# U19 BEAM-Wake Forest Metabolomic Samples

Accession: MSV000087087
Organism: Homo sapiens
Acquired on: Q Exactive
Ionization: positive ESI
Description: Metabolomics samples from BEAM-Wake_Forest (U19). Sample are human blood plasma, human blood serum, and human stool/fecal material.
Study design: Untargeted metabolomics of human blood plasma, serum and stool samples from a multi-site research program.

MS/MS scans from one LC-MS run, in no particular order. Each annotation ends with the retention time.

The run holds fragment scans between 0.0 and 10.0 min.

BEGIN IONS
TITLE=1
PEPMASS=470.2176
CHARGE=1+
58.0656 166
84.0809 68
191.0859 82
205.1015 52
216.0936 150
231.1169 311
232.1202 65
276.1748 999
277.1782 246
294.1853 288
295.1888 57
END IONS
Ion C26H32NO7+, likely [M+H]+ of C26H31NO7; structure open. RT 2.8 min.
Peaks: 58.0656: C3H8N+; 84.0809: C5H10N+; 191.0859: C15H11+; 205.1015: C16H13+; 216.0936: C17H12+•; 231.1169: C18H15+; 276.1748: C20H22N+; 294.1853: C20H24NO+
Structure candidates for C26H31NO7 [M+H]+, most likely first: CN(C)CCC=C1c2ccccc2CC(OC2OC(C(=O)O)C(O)C(O)C2O)c2ccccc21 (in silico): 0.18; C[N+](C)(CCC=C1c2ccccc2CC(O)c2ccccc21)C1OC(C(=O)[O-])C(O)C(O)C1O: 0.09; none of these: 0.73

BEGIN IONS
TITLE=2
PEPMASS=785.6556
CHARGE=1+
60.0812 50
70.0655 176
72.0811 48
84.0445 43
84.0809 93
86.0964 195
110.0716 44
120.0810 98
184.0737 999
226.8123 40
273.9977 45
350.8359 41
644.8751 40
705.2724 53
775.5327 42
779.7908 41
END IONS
sphingomyelin; SM 40:2;O2; C45H89N2O6P; [M+H]+. Only the total of carbons and double bonds is known. RT 4.7 min.
Peaks: 60.0812: C3H10N+; 70.0655: C4H8N+; 72.0811: C4H10N+; 84.0445: C4H6NO+; 84.0809: C5H10N+; 86.0964: C5H12N+; 120.0810: C8H10N+; 184.0737: C5H15NO4P+

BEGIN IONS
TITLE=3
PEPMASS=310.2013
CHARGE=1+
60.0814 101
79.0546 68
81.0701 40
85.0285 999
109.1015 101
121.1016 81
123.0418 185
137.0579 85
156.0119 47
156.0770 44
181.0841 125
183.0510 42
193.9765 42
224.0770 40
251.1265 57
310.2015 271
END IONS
Ion formula C17H28NO4+; adduct and structure open. Class: Fatty Acyls. RT 3.5 min.
Peaks: 60.0814: C3H10N+; 79.0546: C6H7+; 81.0701: C6H9+; 85.0285: C4H5O2+; 109.1015: C8H13+; 121.1016: C9H13+; 310.2015: C17H28NO4+ precursor

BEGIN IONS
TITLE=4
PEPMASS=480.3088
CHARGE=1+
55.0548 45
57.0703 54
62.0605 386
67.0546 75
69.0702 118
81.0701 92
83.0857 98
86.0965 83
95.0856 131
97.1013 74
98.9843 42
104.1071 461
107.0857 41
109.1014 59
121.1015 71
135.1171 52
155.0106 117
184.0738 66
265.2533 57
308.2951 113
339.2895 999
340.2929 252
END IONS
Ion formula C23H47NO7P+; adduct and structure open. RT 5.3 min.
Peaks: 55.0548: C4H7+; 57.0703: C4H9+; 62.0605: C2H8NO+; 67.0546: C5H7+; 69.0702: C5H9+; 81.0701: C6H9+; 83.0857: C6H11+; 86.0965: C5H12N+; 95.0856: C7H11+; 97.1013: C7H13+; 98.9843: H4O4P+; 104.1071: C5H14NO+; 107.0857: C8H11+; 109.1014: C8H13+; 121.1015: C9H13+; 135.1171: C10H15+; 155.0106: C3H8O5P+; 184.0738: C5H15NO4P+; 265.2533: C18H33O+; 308.2951: C20H38NO+; 339.2895: C21H39O3+

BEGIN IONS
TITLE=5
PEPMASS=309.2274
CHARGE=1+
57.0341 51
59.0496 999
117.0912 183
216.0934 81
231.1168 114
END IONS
[M+H]+ of PPG (5) (C15H32O6); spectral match. CC(O)COC(C)COC(C)COC(C)COC(C)CO. RT 3.1 min.
Peaks: 57.0341: C3H5O+; 59.0496: C3H7O+; 117.0912: C6H13O2+

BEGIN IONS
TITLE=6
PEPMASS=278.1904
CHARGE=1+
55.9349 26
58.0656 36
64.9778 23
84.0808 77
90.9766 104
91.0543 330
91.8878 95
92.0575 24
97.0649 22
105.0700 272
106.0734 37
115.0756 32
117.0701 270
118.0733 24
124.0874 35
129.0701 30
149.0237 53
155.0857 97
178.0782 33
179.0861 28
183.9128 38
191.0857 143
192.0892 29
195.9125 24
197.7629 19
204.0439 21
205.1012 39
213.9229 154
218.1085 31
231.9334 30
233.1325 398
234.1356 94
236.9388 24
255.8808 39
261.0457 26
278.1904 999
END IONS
Ion formula C20H24N+; adduct and structure open. Class: Dibenzocycloheptenes. RT 3.8 min.
Peaks: 58.0656: C3H8N+; 84.0808: C5H10N+; 91.0543: C7H7+; 105.0700: C8H9+; 117.0701: C9H9+; 129.0701: C10H9+; 155.0857: C12H11+; 179.0861: C14H11+; 191.0857: C15H11+; 205.1012: C16H13+; 233.1325: C18H17+; 278.1904: C20H24N+ precursor

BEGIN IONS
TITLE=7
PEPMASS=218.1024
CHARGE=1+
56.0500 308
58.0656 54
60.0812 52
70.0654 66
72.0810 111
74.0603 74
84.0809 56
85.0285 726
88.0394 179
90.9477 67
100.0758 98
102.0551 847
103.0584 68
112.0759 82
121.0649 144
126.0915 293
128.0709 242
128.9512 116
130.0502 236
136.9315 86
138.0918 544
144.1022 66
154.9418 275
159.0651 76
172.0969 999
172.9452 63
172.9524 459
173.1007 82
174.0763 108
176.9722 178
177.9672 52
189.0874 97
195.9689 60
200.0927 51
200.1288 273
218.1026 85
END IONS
Ion C9H16NO5+, likely [M+H]+ of C9H15NO5; structure open. RT 0.5 min.
Peaks: 56.0500: C3H6N+; 58.0656: C3H8N+; 60.0812: C3H10N+; 70.0654: C4H8N+; 72.0810: C4H10N+; 74.0603: C3H8NO+; 84.0809: C5H10N+; 85.0285: C4H5O2+; 88.0394: C3H6NO2+; 100.0758: C5H10NO+; 102.0551: C4H8NO2+; 112.0759: C6H10NO+; 121.0649: C8H9O+; 126.0915: C7H12NO+; 128.0709: C6H10NO2+; 130.0502: C5H8NO3+; 138.0918: C8H12NO+; 144.1022: C7H14NO2+; 159.0651: C7H11O4+; 172.0969: C8H14NO3+; 174.0763: C7H12NO4+; 200.0927: C9H14NO4+; 218.1026: C9H16NO5+ precursor
Structure candidates for C9H15NO5 [M+H]+, most likely first: 2-(butanoylamino)pentanedioic acid, CCCC(=O)NC(CCC(=O)O)C(=O)O: 0.14; CC(C)C(=O)C(=O)NC(C(=O)O)C(C)O (in silico): 0.07; none of these: 0.79

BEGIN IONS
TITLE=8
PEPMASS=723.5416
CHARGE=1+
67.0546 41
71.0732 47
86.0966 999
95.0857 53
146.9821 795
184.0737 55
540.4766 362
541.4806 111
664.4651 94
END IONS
Ion C39H77N2NaO6P+, likely [M+Na]+ of C39H77N2O6P; structure open. Class: Sphingolipids. RT 7.0 min.
Peaks: 67.0546: C5H7+; 86.0966: C5H12N+; 95.0857: C7H11+; 146.9821: C2H5NaO4P+; 540.4766: C34H63NNaO2+

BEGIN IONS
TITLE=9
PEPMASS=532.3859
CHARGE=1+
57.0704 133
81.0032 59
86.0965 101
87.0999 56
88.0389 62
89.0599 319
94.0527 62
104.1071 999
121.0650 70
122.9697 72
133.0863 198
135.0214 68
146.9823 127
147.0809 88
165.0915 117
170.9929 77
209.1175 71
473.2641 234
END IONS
Ion formula C28H54NO8+; adduct and structure open. Class: Benzene and substituted derivatives. RT 5.4 min.
Peaks: 57.0704: C4H9+; 121.0650: C8H9O+; 147.0809: C10H11O+; 165.0915: C10H13O2+; 209.1175: C12H17O3+
